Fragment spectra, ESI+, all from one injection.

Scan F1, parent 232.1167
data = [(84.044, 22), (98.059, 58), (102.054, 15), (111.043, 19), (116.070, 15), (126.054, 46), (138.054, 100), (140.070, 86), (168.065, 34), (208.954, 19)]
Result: The ion is C10H18NO5+. RT 1.4 min.
Annotated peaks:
  168.065 C8H10NO3+ (C2H8O2 lost)
  140.070 C7H10NO2+ (C3H8O3 lost)
  138.054 C7H8NO2+ (C3H10O3 lost)
  126.054 C6H8NO2+
  116.070 C5H10NO2+
  111.043 C6H7O2+
  102.054 C4H8NO2+
  98.059 C5H8NO+
  84.044 C4H6NO+

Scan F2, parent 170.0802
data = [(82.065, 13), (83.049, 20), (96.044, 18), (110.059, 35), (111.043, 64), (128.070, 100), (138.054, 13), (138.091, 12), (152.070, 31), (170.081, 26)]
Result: The ion is C8H12NO3+. Possibly formed in the source. RT 1.4 min.
Annotated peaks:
  170.081 precursor
  152.070 C8H10NO2+ (H2O lost)
  138.054 C7H8NO2+ (CH4O lost)
  128.070 C6H10NO2+ (C2H2O lost)
  111.043 C6H7O2+ (C2H5NO lost)
  110.059 C6H8NO+ (C2H4O2 lost)
  96.044 C5H6NO+ (C3H6O2 lost)
  83.049 C5H7O+ (C3H5NO2 lost)
  82.065 C5H8N+ (C3H4O3 lost)

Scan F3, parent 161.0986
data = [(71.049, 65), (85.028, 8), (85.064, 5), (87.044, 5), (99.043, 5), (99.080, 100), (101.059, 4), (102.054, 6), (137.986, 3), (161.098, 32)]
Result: The ion is C8H17OS+. RT 1.5 min.
Annotated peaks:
  161.098 precursor
  99.080 C6H11O+ (C2H6S lost)
  85.064 C5H9O+ (C3H8S lost)
  71.049 C4H7O+ (C4H10S lost)
Chance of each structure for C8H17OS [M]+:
  CCCC(=O)CC[S+](C)C (in silico) 6%
  CC(=O)CCCC[S+](C)C (in silico) 4%
  CC(C)C(=O)CC[S+](C)C (in silico) 3%
  not listed 87%

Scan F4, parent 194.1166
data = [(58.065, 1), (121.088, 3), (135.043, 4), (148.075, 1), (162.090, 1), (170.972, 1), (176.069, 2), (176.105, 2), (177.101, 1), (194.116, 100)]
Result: The ion is C11H16NO2+. RT 1.5 min.
Annotated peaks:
  194.116 precursor
  176.105 C11H14NO+ (H2O lost)
  162.090 C10H12NO+ (CH4O lost)
  148.075 C9H10NO+ (C2H6O lost)
  135.043 C8H7O2+ (C3H9N lost)
  121.088 C8H11N+•
  58.065 C3H8N+

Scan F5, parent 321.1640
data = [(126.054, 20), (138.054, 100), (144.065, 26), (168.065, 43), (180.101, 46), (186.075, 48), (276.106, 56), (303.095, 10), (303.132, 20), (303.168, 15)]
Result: The ion is C13H25N2O7+. Likely class: Organooxygen compounds. RT 1.5 min.
Annotated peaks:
  276.106 C11H18NO7+ (C2H7N lost)
  186.075 C8H12NO4+
  180.101 C10H14NO2+
  168.065 C8H10NO3+
  144.065 C6H10NO3+
  138.054 C7H8NO2+
  126.054 C6H8NO2+

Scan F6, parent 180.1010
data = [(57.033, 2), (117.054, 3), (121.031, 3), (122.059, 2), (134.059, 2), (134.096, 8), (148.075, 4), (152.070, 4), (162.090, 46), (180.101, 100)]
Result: The ion is C10H14NO2+. RT 1.5 min.
Annotated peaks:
  180.101 precursor
  162.090 C10H12NO+ (H2O lost)
  152.070 C8H10NO2+ (C2H4 lost)
  148.075 C9H10NO+ (CH4O lost)
  134.096 C9H12N+ (CH2O2 lost)
  134.059 C8H8NO+ (C2H6O lost)
  122.059 C7H8NO+ (C3H6O lost)
  57.033 C3H5O+

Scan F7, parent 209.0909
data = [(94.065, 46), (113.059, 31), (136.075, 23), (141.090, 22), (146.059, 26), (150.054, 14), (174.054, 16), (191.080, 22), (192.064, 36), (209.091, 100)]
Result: Formula C10H12N2O3, ion [M+H]+. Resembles Kynurenine (Nc1ccccc1C(=O)CC(N)C(=O)O) but not peak for peak; possibly an isomer. (Organic oxygen compounds / Organooxygen compounds). RT 1.5 min.
Annotated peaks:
  209.091 precursor
  192.064 C10H10NO3+ (NH3 lost)
  174.054 C10H8NO2+ (H2O + NH3 lost)
  150.054 C8H8NO2+ (C2H5NO lost)
  146.059 C9H8NO+ (CH5NO2 lost)
  136.075 C8H10NO+ (C2H3NO2 lost)
  94.065 C6H8N+

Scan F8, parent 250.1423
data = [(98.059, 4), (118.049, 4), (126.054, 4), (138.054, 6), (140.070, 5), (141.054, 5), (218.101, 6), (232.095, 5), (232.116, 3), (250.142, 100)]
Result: The ion is C14H20NO3+. RT 1.5 min.
Annotated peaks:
  250.142 precursor
  141.054 C7H9O3+
  140.070 C7H10NO2+
  138.054 C7H8NO2+
  126.054 C6H8NO2+
  118.049 C4H8NO3+
  98.059 C5H8NO+

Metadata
Listed for the study as a whole: environmental samples, Synechococcus
Mass spectrometer: Q Exactive Plus
Preparation in this study: Solid-phase extraction (PPL) of marine DOM; reversed-phase LC-MS/MS, positive mode, Q Exactive Plus.
Material: marine dissolved organic matter mixed with algal extract
Method: positive mode MS2, Q Exactive Plus
Data set: DOM Inter-Laboratory-LCMS-2021-Lab030
